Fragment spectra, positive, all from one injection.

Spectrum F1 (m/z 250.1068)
102.0911:94[C5H12NO+] 106.0861:108 110.0598:433[C6H8NO+] 112.0756:103[C6H10NO+] 114.0548:219[C5H8NO2+] 116.1069:96 138.0911:951[C8H12NO+] 139.0947:109 140.1067:241 159.0913:108 160.0751:185[C10H10NO+] 162.0910:115[C10H12NO+] 177.0220:79 191.0693:76[C11H11O3+] 193.0492:424[C10H9O4+] 200.0703:330[C12H10NO2+] 201.1015:108 205.0843:81 208.1330:105 231.0837:73 232.0964:999[C13H14NO3+] 250.1072:284[C13H16NO4+ precursor]
ID: Ion formula C13H16NO4+; adduct and structure open. Estimated probability 0.97. Elutes at 156 s.

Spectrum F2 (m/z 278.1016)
67.0530:93 81.0684:120 95.0839:113 110.0583:122 203.0701:198[C12H11O3+] 204.1014:286[C12H14NO2+] 205.0842:108 214.0858:243[C13H12NO2+] 215.0701:118[C13H11O3+] 217.0847:97[C13H13O3+] 221.0441:207[C11H9O5+] 231.0647:437[C13H11O4+] 232.0680:101 232.0961:739[C13H14NO3+] 233.0802:489[C13H13O4+] 242.0806:107[C14H12NO3+] 243.0641:94[C14H11O4+] 259.0596:378 260.0631:107 260.0909:999[C14H14NO4+] 261.0736:183 278.1015:922[C14H16NO5+ precursor]
ID: Ion C14H16NO5+, likely [M+H]+ of C14H15NO5; structure open. Estimated probability 0.72. Elutes at 142 s.

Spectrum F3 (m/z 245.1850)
70.0651:60[C4H8N+] 86.0963:999[C5H12N+] 87.0996:27 95.0855:21 132.1017:42[C6H14NO2+] 135.0414:62 138.1275:16 139.0753:32 141.1101:17 156.1379:17 160.0754:25 167.0702:22 168.0810:17 186.0909:20 188.1067:108 203.1177:33 205.1333:128 210.1483:22 227.1256:21 228.1016:59 228.1595:78[C12H22NO3+] 245.1844:69[C12H25N2O3+ precursor]
ID: Ion C12H25N2O3+, likely [M+H]+ of C12H24N2O3; structure open. Estimated probability 0.96. Elutes at 151 s.
Ranked candidates for C12H24N2O3 [M+H]+: Leucylleucine, CC(C)CC(N)C(=O)NC(CC(C)C)C(=O)O: 0.26 | H-Leu-Ile-OH, CCC(C)C(NC(=O)C(N)CC(C)C)C(=O)O: 0.10 | H-Ile-Leu-OH, CCC(C)C(N)C(=O)NC(CC(C)C)C(=O)O: 0.05 | other: 0.59

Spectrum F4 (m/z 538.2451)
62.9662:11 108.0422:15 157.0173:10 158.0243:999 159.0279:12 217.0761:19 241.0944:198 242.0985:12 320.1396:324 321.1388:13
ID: Not annotated. Elutes at 158 s.

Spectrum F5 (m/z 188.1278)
81.0697:40 90.0548:22 98.0599:24 98.0962:107[C6H12N+] 99.0802:43[C6H11O+] 116.1067:999[C6H14NO+] 117.1101:39 126.0910:56[C7H12NO+] 142.1223:35 170.1171:11 188.1277:108[C9H18NO3+ precursor]
ID: Ion C9H18NO3+, likely [M+H]+ of C9H17NO3; structure open. Estimated probability 0.92. Elutes at 144 s.

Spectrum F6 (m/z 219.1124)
84.0442:90[C4H6NO+] 118.0649:13 126.0546:18 130.0649:24 132.0441:23 132.0806:66[C9H10N+] 135.0630:13 159.0914:607[C10H11N2+] 160.0753:999[C10H10NO+] 160.0961:26 161.0788:51 177.1019:380[C10H13N2O+] 178.1056:19 201.1019:282[C12H13N2O+] 202.1049:19 219.1126:212[C12H15N2O2+ precursor]
ID: Ion C12H15N2O2+, likely [M+H]+ of C12H14N2O2; structure open. Likely class: Indoles and derivatives. Estimated probability 1.00. Elutes at 146 s.
Ranked candidates for C12H14N2O2 [M+H]+: N-Acetylserotonin, CC(=O)NCCc1c[nH]c2ccc(O)cc12: 0.11 | 3a-acetoxyl-1,2,3,3a,8,8a-hexahydropyrrolo-[2,3-b]indol, CC(=O)OC12CCNC1Nc1ccccc12: 0.03 | other: 0.86

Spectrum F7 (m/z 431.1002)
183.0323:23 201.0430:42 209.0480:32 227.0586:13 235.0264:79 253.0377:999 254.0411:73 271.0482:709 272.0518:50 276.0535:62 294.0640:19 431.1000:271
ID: Not annotated. Elutes at 160 s.

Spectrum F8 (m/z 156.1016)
58.0653:43[C3H8N+] 67.0542:17 69.0698:24 72.0443:12 79.0541:17 81.0697:15 86.0598:220[C4H8NO+] 86.0962:42[C5H12N+] 95.0854:13 96.0806:151[C6H10N+] 97.0646:187[C6H9O+] 109.0282:12 109.1010:11 111.0803:11 114.0551:17 114.0911:999[C6H12NO+] 115.0944:46 128.1067:32 137.0231:14 138.0265:12 139.0752:12 156.1015:215[C8H14NO2+ precursor]
ID: Ion C8H14NO2+, likely [M+H]+ of C8H13NO2; structure open. Estimated probability 0.91. Elutes at 160 s.

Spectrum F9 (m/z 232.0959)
105.0696:58[C8H9+] 112.0756:49[C6H10NO+] 128.0527:91 134.0597:140[C8H8NO+] 136.1119:55 158.0812:128 160.0754:130[C10H10NO+] 162.0910:236[C10H12NO+] 172.0426:51 172.0750:101[C11H10NO+] 174.0550:89[C10H8NO2+] 177.0903:76[C11H13O2+] 189.1384:109 190.1463:78 191.0813:47 196.0426:110 200.0704:358[C12H10NO2+] 201.0766:49 204.1012:59[C12H14NO2+] 205.0841:110 214.0859:104[C13H12NO2+] 232.0960:999[C13H14NO3+ precursor]
ID: Ion formula C13H14NO3+; adduct and structure open. Estimated probability 0.94. Elutes at 145 s.

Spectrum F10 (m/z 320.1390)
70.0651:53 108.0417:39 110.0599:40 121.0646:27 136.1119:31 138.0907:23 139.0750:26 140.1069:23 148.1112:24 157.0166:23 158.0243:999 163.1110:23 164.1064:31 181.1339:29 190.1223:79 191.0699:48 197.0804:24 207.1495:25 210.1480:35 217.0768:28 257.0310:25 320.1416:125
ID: Unassigned. Elutes at 158 s.

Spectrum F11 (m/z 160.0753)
105.0696:19[C8H9+] 113.9635:12 115.0539:13[C9H7+] 116.1067:13 117.0572:6 117.1101:34 118.0649:52[C8H8N+] 130.0649:60[C9H8N+] 131.0685:10 131.9740:8 132.0441:87[C8H6NO+] 132.0805:249[C9H10N+] 133.0646:15[C9H9O+] 133.0841:18 137.9865:8 138.0338:10 142.0648:48[C10H8N+] 160.0753:999[C10H10NO+ precursor]
ID: Ion formula C10H10NO+; adduct and structure open. Estimated probability 1.00. Elutes at 143 s.

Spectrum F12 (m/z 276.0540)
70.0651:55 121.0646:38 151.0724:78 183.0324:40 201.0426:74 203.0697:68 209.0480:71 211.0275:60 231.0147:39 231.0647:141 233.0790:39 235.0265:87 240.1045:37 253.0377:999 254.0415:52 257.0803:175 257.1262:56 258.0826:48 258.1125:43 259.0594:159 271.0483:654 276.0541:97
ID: No confident match or formula. Elutes at 158 s.

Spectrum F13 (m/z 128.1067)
55.0544:77[C4H7+] 58.0653:85[C3H8N+] 60.0445:297[C2H6NO+] 67.0542:38 69.0334:46[C4H5O+] 69.0698:845[C5H9+] 72.0443:397[C3H6NO+] 81.0697:55[C6H9+] 82.0649:134[C5H8N+] 83.0489:70[C5H7O+] 83.0853:96[C6H11+] 84.0442:29 86.0597:40[C4H8NO+] 86.0962:964[C5H12N+] 87.0993:36 100.0756:47[C5H10NO+] 109.0646:28 110.0234:27 110.0598:595 111.0437:45 111.0632:35 128.1067:999[C7H14NO+ precursor]
ID: Ion formula C7H14NO+; adduct and structure open. May be an in-source fragment. Estimated probability 1.00. Elutes at 158 s.

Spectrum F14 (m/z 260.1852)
70.0651:999[C4H8N+] 71.0684:24 125.0707:106 136.1120:26 138.1275:89[C9H16N+] 140.1432:29 160.0754:19 177.0903:57 180.1380:62[C11H18NO+] 187.0750:21 205.0857:57 210.1484:88[C12H20NO2+] 215.0701:19 217.0855:43 219.0645:30 219.1131:20 224.1641:236[C13H22NO2+] 225.1675:22 233.0804:29 242.0999:25 242.1745:121[C13H24NO3+] 243.0642:26
ID: Ion formula C13H26NO4+; adduct and structure open. Estimated probability 0.96. Elutes at 145 s.

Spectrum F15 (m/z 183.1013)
67.0542:22[C5H7+] 79.0541:35[C6H7+] 81.0697:37[C6H9+] 93.0697:128[C7H9+] 95.0489:28[C6H7O+] 95.0853:59[C7H11+] 97.0646:136[C6H9O+] 99.0438:19[C5H7O2+] 105.0696:20[C8H9+] 107.0488:16[C7H7O+] 109.1009:19[C8H13+] 111.0438:36[C6H7O2+] 113.9634:35 119.0853:47[C9H11+] 123.0438:126[C7H7O2+] 123.0801:142[C8H11O+] 125.0594:238[C7H9O2+] 137.0959:50[C9H13O+] 139.0752:27[C8H11O2+] 147.0801:29[C10H11O+] 165.0906:53[C10H13O2+] 183.1012:999[C10H15O3+ precursor]
ID: Ion formula C10H15O3+; adduct and structure open. Estimated probability 1.00. Elutes at 158 s.

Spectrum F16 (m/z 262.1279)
70.0650:48[C4H8N+] 71.0683:18 73.0283:24 90.0547:19 95.0489:23 98.0234:35 100.0391:35 116.0340:53[C4H6NO3+] 124.0754:49[C7H10NO+] 125.0706:56 142.0859:71[C7H12NO2+] 177.0906:41 184.0965:109[C9H14NO3+] 202.1070:999[C9H16NO4+] 203.1100:44 205.0854:34 216.0177:16 217.0848:32 219.0645:16 220.1170:22 244.1175:20 262.1280:18[C11H20NO6+ precursor]
ID: Ion C11H20NO6+, likely [M+H]+ of C11H19NO6; structure open. Likely class: Carboxylic acids and derivatives. Estimated probability 0.98. Elutes at 146 s.
Ranked candidates for C11H19NO6 [M+H]+: CC(=O)OCC(C)(C)C(O)C(=O)NCCC(=O)O (in silico): 0.12 | CC(=O)OC(=O)CCNC(=O)C(O)C(C)(C)CO: 0.05 | other: 0.83

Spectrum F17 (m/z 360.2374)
62.0601:57[C2H8NO+] 81.0697:74[C6H9+] 84.0806:57[C5H10N+] 95.0852:17 99.0438:21 101.0594:14 102.0912:362[C5H12NO+] 106.0860:110[C4H12NO2+] 115.0387:57[C5H7O3+] 123.1165:300[C9H15+] 124.1198:15 133.0496:25 146.1172:892[C7H16NO2+] 147.1209:34 159.0647:146[C7H11O4+] 172.1329:48[C9H18NO2+] 207.1486:16 220.1174:50[C9H18NO5+] 257.1855:36 260.1487:107[C12H22NO5+] 271.1046:22 360.2370:999[C18H34NO6+ precursor]
ID: Ion C18H34NO6+, likely [M+H]+ of C18H33NO6; structure open. Estimated probability 0.98. Elutes at 160 s.
Ranked candidates for C18H33NO6 [M+H]+: COC(=O)CCC(=O)OC1CC(C)(C)N(OCC(C)(C)O)C(C)(C)C1: 0.04 | CC(C)(O)CON1C(C)(C)CC(OC(=O)CCCC(=O)O)CC1(C)C: 0.03 | CC1(C)CC(O)CC(C)(C)N1CCOCCOC(=O)CCCC(=O)O (in silico): 0.03 | other: 0.90

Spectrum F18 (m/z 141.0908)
67.0542:119[C5H7+] 71.0490:41[C4H7O+] 72.0807:66 72.9371:43 79.0539:59[C6H7+] 81.0697:999[C6H9+] 82.0730:56 83.0489:40 95.0489:54[C6H7O+] 95.0853:572[C7H11+] 96.0885:42 97.0647:88[C6H9O+] 98.0962:218 99.0803:81[C6H11O+] 100.0391:42 100.0755:107 113.0594:62[C6H9O2+] 113.9635:102 123.0439:45 123.0801:140[C8H11O+] 131.9739:70 141.0908:201[C8H13O2+ precursor]
ID: Ion formula C8H13O2+; adduct and structure open. Estimated probability 1.00. Elutes at 155 s.

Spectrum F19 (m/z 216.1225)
60.0445:26 86.0598:114[C4H8NO+] 86.0961:10 96.0805:46[C6H10N+] 97.0646:40 114.0552:11 114.0911:999[C6H12NO+] 115.0751:23 115.0944:33 134.0597:29 138.0910:11 155.0699:12 156.1015:445[C8H14NO2+] 157.1049:21 158.0596:16 174.1123:43[C8H16NO3+] 188.1064:12
ID: Ion formula C10H18NO4+; adduct and structure open. Estimated probability 1.00. Elutes at 160 s.

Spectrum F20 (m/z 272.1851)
58.0653:891[C3H8N+] 59.0686:15 70.0651:83[C4H8N+] 81.0698:62[C6H9+] 84.0806:60[C5H10N+] 95.0853:15 115.0387:48[C5H7O3+] 123.1165:252[C9H15+] 133.0494:18 136.1118:27 140.1430:92[C9H18N+] 155.0521:54 165.0879:23 168.0837:40 197.0626:75 208.1325:21 227.0700:14 240.1044:35 241.0487:17 255.0627:19 258.0519:22 272.1851:999[C14H26NO4+ precursor]
ID: Ion C14H26NO4+, likely [M+H]+ of C14H25NO4; structure open. Likely class: Fatty Acyls. Estimated probability 0.94. Elutes at 144 s.
Ranked candidates for C14H25NO4 [M+H]+: COC(=O)CCC(=O)OC1CC(C)(C)NC(C)(C)C1: 0.25 | CC1(C)CC(OC(=O)CCCC(=O)O)CC(C)(C)N1: 0.23 | CC(CC(=O)OC1CC(C)(C)NC(C)(C)C1)C(=O)O: 0.04 | other: 0.48

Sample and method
Organism: Alternaria
Instrument: Q Exactive
Study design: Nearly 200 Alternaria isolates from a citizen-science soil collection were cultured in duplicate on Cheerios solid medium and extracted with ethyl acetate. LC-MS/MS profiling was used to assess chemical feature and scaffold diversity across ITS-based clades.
Material: fungal culture extract
Method: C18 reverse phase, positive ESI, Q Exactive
Time: 3 weeks
Extract: ethyl acetate
Dataset: Chemical and Genetic Fungal Diversity
MassIVE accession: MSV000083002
